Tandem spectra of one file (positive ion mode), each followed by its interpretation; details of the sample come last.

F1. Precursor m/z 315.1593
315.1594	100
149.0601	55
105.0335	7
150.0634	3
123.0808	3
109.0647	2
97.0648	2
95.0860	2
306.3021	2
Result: Tentative composition C19H23O4+. Retention time: 422 s.
Peak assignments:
  m/z 105.0335 C7H5O+
  m/z 149.0601 C9H9O2+ (loss of C10H14O2)
  m/z 315.1594 C19H23O4+ precursor

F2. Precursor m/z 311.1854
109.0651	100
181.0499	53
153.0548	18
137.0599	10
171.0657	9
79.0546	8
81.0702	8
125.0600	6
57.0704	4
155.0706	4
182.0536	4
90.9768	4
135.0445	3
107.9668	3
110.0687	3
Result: C17H27O5+; most likely C17H26O5 as [M+H]+. No structure assigned. Retention time: 422 s.
Ranked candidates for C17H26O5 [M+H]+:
  CC(C)COC(=O)C1=C(C(=O)OCC(C)C)C2(C)CCC1O2 (0.11)
  dibutyl 3-oxatricyclo[3.2.1.02,4]octane-6,7-dicarboxylate, CCCCOC(=O)C1C2CC(C3OC23)C1C(=O)OCCCC (0.05)
  not listed (0.84)
Peak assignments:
  m/z 79.0546 C6H7+
  m/z 81.0702 C6H9+
  m/z 109.0651 C7H9O+
  m/z 125.0600 C7H9O2+ (loss of C10H18O3)
  m/z 137.0599 C8H9O2+ (loss of C9H18O3)
  m/z 153.0548 C8H9O3+ (loss of C9H18O2)
  m/z 171.0657 C8H11O4+ (loss of C9H16O)
  m/z 181.0499 C9H9O4+ (loss of C8H18O)

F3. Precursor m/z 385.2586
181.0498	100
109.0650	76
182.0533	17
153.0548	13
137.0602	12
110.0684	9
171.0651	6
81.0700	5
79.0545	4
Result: C21H37O6+; most likely C21H36O6 as [M+H]+. No structure assigned. Retention time: 423 s.
Ranked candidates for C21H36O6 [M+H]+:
  tributyl cyclohexane-1,2,3-tricarboxylate, CCCCOC(=O)C1CCCC(C(=O)OCCCC)C1C(=O)OCCCC (0.22)
  tributyl cyclohexane-1,2,4-tricarboxylate, CCCCOC(=O)C1CCC(C(=O)OCCCC)C(C(=O)OCCCC)C1 (0.15)
  tris(2-methylpropyl) cyclohexane-1,2,3-tricarboxylate, CC(C)COC(=O)C1CCCC(C(=O)OCC(C)C)C1C(=O)OCC(C)C (0.09)
  tributyl cyclohexane-1,3,5-tricarboxylate, CCCCOC(=O)C1CC(C(=O)OCCCC)CC(C(=O)OCCCC)C1 (0.06)
  tris(2-methylpropyl) cyclohexane-1,2,4-tricarboxylate, CC(C)COC(=O)C1CCC(C(=O)OCC(C)C)C(C(=O)OCC(C)C)C1 (0.06)
  not listed (0.42)
Peak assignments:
  m/z 81.0700 C6H9+
  m/z 109.0650 C7H9O+
  m/z 137.0602 C8H9O2+
  m/z 153.0548 C8H9O3+
  m/z 171.0651 C8H11O4+
  m/z 181.0498 C9H9O4+

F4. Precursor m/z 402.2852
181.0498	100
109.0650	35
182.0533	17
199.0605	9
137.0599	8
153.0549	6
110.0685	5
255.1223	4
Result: C21H40NO6+; most likely C21H36O6 as [M+NH4]+. No structure assigned. Retention time: 423 s.
Ranked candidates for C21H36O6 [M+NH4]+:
  tributyl cyclohexane-1,2,4-tricarboxylate, CCCCOC(=O)C1CCC(C(=O)OCCCC)C(C(=O)OCCCC)C1 (0.22)
  tributyl cyclohexane-1,2,3-tricarboxylate, CCCCOC(=O)C1CCCC(C(=O)OCCCC)C1C(=O)OCCCC (0.13)
  tributyl cyclohexane-1,3,5-tricarboxylate, CCCCOC(=O)C1CC(C(=O)OCCCC)CC(C(=O)OCCCC)C1 (0.11)
  tris(2-methylpropyl) cyclohexane-1,2,3-tricarboxylate, CC(C)COC(=O)C1CCCC(C(=O)OCC(C)C)C1C(=O)OCC(C)C (0.09)
  tris(2-methylpropyl) cyclohexane-1,3,5-tricarboxylate, CC(C)COC(=O)C1CC(C(=O)OCC(C)C)CC(C(=O)OCC(C)C)C1 (0.07)
  not listed (0.38)
Peak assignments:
  m/z 109.0650 C7H9O+
  m/z 137.0599 C8H9O2+
  m/z 153.0549 C8H9O3+
  m/z 181.0498 C9H9O4+
  m/z 199.0605 C9H11O5+

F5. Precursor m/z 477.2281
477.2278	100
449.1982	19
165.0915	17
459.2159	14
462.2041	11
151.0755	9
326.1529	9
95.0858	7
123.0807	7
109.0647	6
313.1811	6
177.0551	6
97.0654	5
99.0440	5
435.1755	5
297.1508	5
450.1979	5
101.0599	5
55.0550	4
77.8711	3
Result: The ion is best explained as C29H33O6+. Retention time: 427 s.
Peak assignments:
  m/z 55.0550 C4H7+
  m/z 95.0858 C7H11+
  m/z 97.0654 C6H9O+
  m/z 99.0440 C5H7O2+
  m/z 101.0599 C5H9O2+
  m/z 109.0647 C7H9O+
  m/z 151.0755 C9H11O2+
  m/z 165.0915 C10H13O2+
  m/z 177.0551 C10H9O3+
  m/z 313.1811 C20H25O3+ (loss of C9H8O3)
  m/z 326.1529 C20H22O4+•
  m/z 449.1982 C27H29O6+ (loss of C2H4)
  m/z 459.2159 C29H31O5+ (loss of H2O)
  m/z 462.2041 C28H30O6+•
  m/z 477.2278 C29H33O6+ precursor

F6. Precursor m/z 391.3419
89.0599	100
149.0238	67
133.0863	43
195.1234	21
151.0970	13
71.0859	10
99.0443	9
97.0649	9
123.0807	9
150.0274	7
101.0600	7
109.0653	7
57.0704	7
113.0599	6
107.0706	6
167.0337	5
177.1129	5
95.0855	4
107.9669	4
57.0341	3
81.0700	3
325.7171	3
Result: C22H47O5+; most likely C22H46O5 as [M+H]+. No structure assigned. Class: Organooxygen compounds. Retention time: 428 s.
Ranked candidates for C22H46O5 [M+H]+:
  2-[2-[2-(2-tetradecoxyethoxy)ethoxy]ethoxy]ethanol, CCCCCCCCCCCCCCOCCOCCOCCOCCO (0.49)
  not listed (0.51)
Peak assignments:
  m/z 57.0704 C4H9+
  m/z 71.0859 C5H11+
  m/z 95.0855 C7H11+
  m/z 97.0649 C6H9O+
  m/z 99.0443 C5H7O2+
  m/z 101.0600 C5H9O2+
  m/z 107.0706 C4H11O3+
  m/z 109.0653 C7H9O+
  m/z 113.0599 C6H9O2+
  m/z 151.0970 C6H15O4+
  m/z 195.1234 C8H19O5+ (loss of C14H28)

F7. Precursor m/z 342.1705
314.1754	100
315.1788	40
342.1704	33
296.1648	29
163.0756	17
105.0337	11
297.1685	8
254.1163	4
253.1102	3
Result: Ion formula C20H24NO4+; adduct and structure open. Retention time: 431 s.
Peak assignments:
  m/z 105.0337 C7H5O+
  m/z 163.0756 C10H11O2+ (loss of C10H13NO2)
  m/z 296.1648 C19H22NO2+ (loss of CH2O2)
  m/z 314.1754 C19H24NO3+ (loss of CO)
  m/z 342.1704 C20H24NO4+ precursor

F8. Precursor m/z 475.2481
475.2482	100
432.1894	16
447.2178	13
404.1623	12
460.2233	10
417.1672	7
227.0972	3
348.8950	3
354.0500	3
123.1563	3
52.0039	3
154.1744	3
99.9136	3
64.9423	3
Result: No confident match or formula. Retention time: 435 s.

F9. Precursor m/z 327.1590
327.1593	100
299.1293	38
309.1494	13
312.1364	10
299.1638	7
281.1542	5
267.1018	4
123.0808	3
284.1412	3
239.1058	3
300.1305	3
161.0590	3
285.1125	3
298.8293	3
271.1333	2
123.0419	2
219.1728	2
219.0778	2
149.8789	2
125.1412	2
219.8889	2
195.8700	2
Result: Ion formula C20H23O4+; adduct and structure open. May be an in-source fragment. Retention time: 437 s.
Peak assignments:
  m/z 267.1018 C17H15O3+ (loss of C3H8O)
  m/z 271.1333 C17H19O3+ (loss of C3H4O)
  m/z 281.1542 C19H21O2+ (loss of CH2O2)
  m/z 285.1125 C17H17O4+ (loss of C3H6)
  m/z 299.1293 C18H19O4+ (loss of C2H4)
  m/z 299.1638 C19H23O3+ (loss of CO)
  m/z 309.1494 C20H21O3+ (loss of H2O)
  m/z 312.1364 C19H20O4+•
  m/z 327.1593 C20H23O4+ precursor

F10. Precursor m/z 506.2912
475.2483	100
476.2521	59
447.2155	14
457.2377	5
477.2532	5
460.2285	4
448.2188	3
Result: Not annotated. Retention time: 439 s.

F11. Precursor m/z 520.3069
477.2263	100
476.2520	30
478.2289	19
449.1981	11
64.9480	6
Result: No annotation. Retention time: 441 s.

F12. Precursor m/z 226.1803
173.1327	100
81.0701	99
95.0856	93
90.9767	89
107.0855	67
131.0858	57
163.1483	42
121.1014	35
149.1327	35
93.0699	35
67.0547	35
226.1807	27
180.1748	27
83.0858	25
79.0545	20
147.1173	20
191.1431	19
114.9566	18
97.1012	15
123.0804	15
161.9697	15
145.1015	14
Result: Level 3: related to the [M+H-H2O]+ ion of Brassylic acid, O=C(O)CCCCCCCCCCCC(=O)O, with +HN -O (-0.9840 Da). That gives C13H24NO2+. The formula is firmer than the structure. Retention time: 442 s.
Peak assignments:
  m/z 79.0545 C6H7+ (loss of C7H17NO2)
  m/z 81.0701 C6H9+ (loss of C7H15NO2)
  m/z 83.0858 C6H11+ (loss of C7H13NO2)
  m/z 93.0699 C7H9+ (loss of C6H15NO2)
  m/z 95.0856 C7H11+ (loss of C6H13NO2)
  m/z 97.1012 C7H13+ (loss of C6H11NO2)
  m/z 107.0855 C8H11+ (loss of C5H13NO2)
  m/z 121.1014 C9H13+ (loss of C4H11NO2)
  m/z 131.0858 C10H11+ (loss of C3H13NO2)
  m/z 145.1015 C11H13+ (loss of C2H11NO2)
  m/z 147.1173 C11H15+ (loss of C2H9NO2)
  m/z 149.1327 C11H17+ (loss of C2H7NO2)
  m/z 163.1483 C12H19+ (loss of CH5NO2)
  m/z 173.1327 C13H17+ (loss of 2 H2O + NH3)
  m/z 180.1748 C12H22N+ (loss of CH2O2)
  m/z 191.1431 C13H19O+ (loss of H2O + NH3)
  m/z 226.1807 C13H24NO2+ precursor

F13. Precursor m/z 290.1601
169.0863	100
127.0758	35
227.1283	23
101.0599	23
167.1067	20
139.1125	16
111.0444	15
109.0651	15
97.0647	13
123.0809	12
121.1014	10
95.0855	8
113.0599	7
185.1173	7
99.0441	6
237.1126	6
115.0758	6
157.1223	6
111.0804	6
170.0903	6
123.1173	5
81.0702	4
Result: C13H24NO6+; most likely C13H20O6 as [M+NH4]+. No structure assigned. Retention time: 446 s.
Ranked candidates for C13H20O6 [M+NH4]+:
  6,8-dioxotridecanedioic acid, O=C(O)CCCCC(=O)CC(=O)CCCCC(=O)O (0.05)
  CCC1CC(=O)OC(C)CC(=O)OC(C)CC(=O)O1 (0.03)
  CC(C)(CC(=O)CC(=O)CC(C)(C)C(=O)O)C(=O)O (in silico) (0.03)
  not listed (0.89)
Peak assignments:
  m/z 81.0702 C6H9+
  m/z 95.0855 C7H11+ (loss of C6H13NO6)
  m/z 97.0647 C6H9O+ (loss of C7H15NO5)
  m/z 99.0441 C5H7O2+ (loss of C8H17NO4)
  m/z 101.0599 C5H9O2+ (loss of C8H15NO4)
  m/z 109.0651 C7H9O+ (loss of C6H15NO5)
  m/z 111.0444 C6H7O2+ (loss of C7H17NO4)
  m/z 111.0804 C7H11O+ (loss of C6H13NO5)
  m/z 113.0599 C6H9O2+ (loss of C7H15NO4)
  m/z 115.0758 C6H11O2+ (loss of C7H13NO4)
  m/z 121.1014 C9H13+ (loss of C4H11NO6)
  m/z 123.1173 C9H15+ (loss of C4H9NO6)
  m/z 127.0758 C7H11O2+ (loss of C6H13NO4)
  m/z 139.1125 C9H15O+ (loss of C4H9NO5)
  m/z 157.1223 C9H17O2+ (loss of C4H7NO4)
  m/z 167.1067 C10H15O2+ (loss of C3H9NO4)
  m/z 169.0863 C9H13O3+ (loss of C4H11NO3)
  m/z 185.1173 C10H17O3+ (loss of C3H7NO3)
  m/z 227.1283 C12H19O4+ (loss of CH5NO2)
  m/z 237.1126 C13H17O4+ (loss of 2 H2O + NH3)

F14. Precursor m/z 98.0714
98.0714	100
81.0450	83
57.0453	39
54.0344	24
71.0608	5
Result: Ion formula C4H8N3+; adduct and structure open. Retention time: 450 s.
Peak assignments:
  m/z 54.0344 C3H4N+ (loss of CH4N2)
  m/z 57.0453 C2H5N2+ (loss of C2H3N)
  m/z 71.0608 C3H7N2+ (loss of HCN)
  m/z 81.0450 C4H5N2+ (loss of NH3)
  m/z 98.0714 C4H8N3+ precursor

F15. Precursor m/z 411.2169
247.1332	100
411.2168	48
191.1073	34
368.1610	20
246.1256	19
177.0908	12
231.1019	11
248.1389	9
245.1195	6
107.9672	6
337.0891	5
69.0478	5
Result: Not annotated. Retention time: 463 s.

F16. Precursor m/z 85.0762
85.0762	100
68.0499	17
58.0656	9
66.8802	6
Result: C4H9N2+; most likely C4H8N2 as [M+H]+. No structure assigned. Retention time: 480 s.
Peak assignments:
  m/z 58.0656 C3H8N+ (loss of HCN)
  m/z 68.0499 C4H6N+ (loss of NH3)
  m/z 85.0762 C4H9N2+ precursor

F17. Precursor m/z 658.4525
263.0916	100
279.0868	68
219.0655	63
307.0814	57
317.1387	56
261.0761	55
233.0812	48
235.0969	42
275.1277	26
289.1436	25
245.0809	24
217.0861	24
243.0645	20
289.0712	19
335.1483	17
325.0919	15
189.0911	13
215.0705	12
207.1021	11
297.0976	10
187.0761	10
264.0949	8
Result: Unassigned. Retention time: 483 s.

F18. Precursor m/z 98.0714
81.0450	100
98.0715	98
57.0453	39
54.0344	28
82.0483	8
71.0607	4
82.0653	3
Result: Ion formula C4H8N3+; adduct and structure open. Retention time: 488 s.
Peak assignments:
  m/z 54.0344 C3H4N+ (loss of CH4N2)
  m/z 57.0453 C2H5N2+ (loss of C2H3N)
  m/z 81.0450 C4H5N2+ (loss of NH3)
  m/z 98.0715 C4H8N3+ precursor

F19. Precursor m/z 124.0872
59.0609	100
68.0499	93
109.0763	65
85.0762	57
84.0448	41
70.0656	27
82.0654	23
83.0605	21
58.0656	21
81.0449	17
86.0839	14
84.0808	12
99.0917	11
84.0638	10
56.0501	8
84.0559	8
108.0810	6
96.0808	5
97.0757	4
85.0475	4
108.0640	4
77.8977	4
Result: Ion formula C6H10N3+; adduct and structure open. Retention time: 491 s.
Peak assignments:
  m/z 56.0501 C3H6N+ (loss of C3H4N2)
  m/z 58.0656 C3H8N+ (loss of C3H2N2)
  m/z 59.0609 C2H7N2+ (loss of C4H3N)
  m/z 68.0499 C4H6N+ (loss of C2H4N2)
  m/z 70.0656 C4H8N+ (loss of C2H2N2)
  m/z 81.0449 C4H5N2+ (loss of C2H5N)
  m/z 82.0654 C5H8N+ (loss of CH2N2)
  m/z 83.0605 C4H7N2+ (loss of C2H3N)
  m/z 84.0559 C3H6N3+ (loss of C3H4)
  m/z 84.0808 C5H10N+ (loss of CN2)
  m/z 85.0762 C4H9N2+ (loss of C2HN)
  m/z 97.0757 C5H9N2+ (loss of HCN)

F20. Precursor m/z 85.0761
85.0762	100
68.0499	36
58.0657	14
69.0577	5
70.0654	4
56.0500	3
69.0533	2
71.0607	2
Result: Ion formula C4H9N2+; adduct and structure open. Retention time: 506 s.
Peak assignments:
  m/z 56.0500 C3H6N+ (loss of CH3N)
  m/z 58.0657 C3H8N+ (loss of HCN)
  m/z 68.0499 C4H6N+ (loss of NH3)
  m/z 71.0607 C3H7N2+ (loss of CH2)
  m/z 85.0762 C4H9N2+ precursor

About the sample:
Source: Homo sapiens
Instrument: Q Exactive
Preparation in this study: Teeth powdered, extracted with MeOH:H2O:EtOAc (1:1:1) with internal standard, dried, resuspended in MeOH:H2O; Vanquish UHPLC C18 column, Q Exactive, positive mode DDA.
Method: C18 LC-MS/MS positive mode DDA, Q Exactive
Treatment: peroxymonosulfate bleaching
Material: tooth crown (enamel and dentin)
Title: phase 3 300 human teeth samples
Repository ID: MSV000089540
